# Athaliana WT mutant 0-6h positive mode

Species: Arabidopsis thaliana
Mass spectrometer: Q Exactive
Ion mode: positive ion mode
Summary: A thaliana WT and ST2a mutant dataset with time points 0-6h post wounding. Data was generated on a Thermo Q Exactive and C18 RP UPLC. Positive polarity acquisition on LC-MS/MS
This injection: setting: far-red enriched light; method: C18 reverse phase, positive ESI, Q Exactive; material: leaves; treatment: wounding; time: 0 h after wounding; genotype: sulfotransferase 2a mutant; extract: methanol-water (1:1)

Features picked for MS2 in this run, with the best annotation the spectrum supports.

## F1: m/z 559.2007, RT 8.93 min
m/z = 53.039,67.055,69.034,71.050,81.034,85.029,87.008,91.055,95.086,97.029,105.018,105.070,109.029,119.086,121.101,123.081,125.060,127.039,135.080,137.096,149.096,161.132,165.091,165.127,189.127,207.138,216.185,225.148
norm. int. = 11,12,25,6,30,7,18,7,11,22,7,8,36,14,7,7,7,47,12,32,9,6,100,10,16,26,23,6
assignment = C4H5+,C5H7+,C4H5O+,C4H7O+,C5H5O+,C4H5O2+,C3H3O3+,C7H7+,C7H11+,C5H5O2+,C3H5O4+,C8H9+,C6H5O2+,C9H11+,C9H13+,C8H11O+,C7H9O2+,C6H7O3+,C9H11O+,C9H13O+,C10H13O+,C12H17+,C10H13O2+,C11H17O+,C13H17O+,C13H19O2+,-,C13H21O3+
C25H35O14+; most likely C25H34O14 as [M+H]+. No structure assigned.

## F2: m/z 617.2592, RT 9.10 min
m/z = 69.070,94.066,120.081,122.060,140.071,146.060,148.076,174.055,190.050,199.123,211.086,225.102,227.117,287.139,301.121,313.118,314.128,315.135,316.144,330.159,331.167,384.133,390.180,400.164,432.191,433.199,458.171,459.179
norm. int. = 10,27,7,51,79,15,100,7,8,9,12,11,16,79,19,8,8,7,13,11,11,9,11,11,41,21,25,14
assignment = C5H9+,C6H8N+,C8H10N+,C7H8NO+,C7H10NO2+,C9H8NO+,C9H10NO+,C10H8NO2+,C10H8NO3+,C13H15N2+,-,C14H13N2O+,C14H15N2O+,C16H19N2O3+,C19H15N3O+•,C17H17N2O4+,-,C17H19N2O4+,C20H18N3O+,C18H22N2O4+•,C18H23N2O4+,-,C20H26N2O6+•,C21H24N2O6+•,C25H26N3O4+,C22H29N2O7+,C26H24N3O5+,C23H27N2O8+
C33H37N4O8+; most likely C33H36N4O8 as [M+H]+. No structure assigned.

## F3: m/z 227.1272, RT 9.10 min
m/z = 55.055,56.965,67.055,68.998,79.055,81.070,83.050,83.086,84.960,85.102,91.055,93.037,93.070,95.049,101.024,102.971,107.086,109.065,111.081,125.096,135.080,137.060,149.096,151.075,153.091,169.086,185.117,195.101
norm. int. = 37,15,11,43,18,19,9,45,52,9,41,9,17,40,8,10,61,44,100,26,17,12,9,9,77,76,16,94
assignment = C4H7+,-,C5H7+,C3HO2+,C6H7+,C6H9+,C5H7O+,C6H11+,-,C6H13+,C7H7+,-,C7H9+,C6H7O+,C4H5O3+,-,C8H11+,C7H9O+,C7H11O+,C8H13O+,C9H11O+ loss of C3H8O3,C8H9O2+ loss of C4H10O2,C10H13O+ loss of C2H6O3,C9H11O2+ loss of C3H8O2,C9H13O2+ loss of C3H6O2,C9H13O3+ loss of C3H6O,C10H17O3+ loss of C2H2O,C11H15O3+ loss of CH4O
C12H19O4+; most likely C12H18O4 as [M+H]+. No structure assigned.
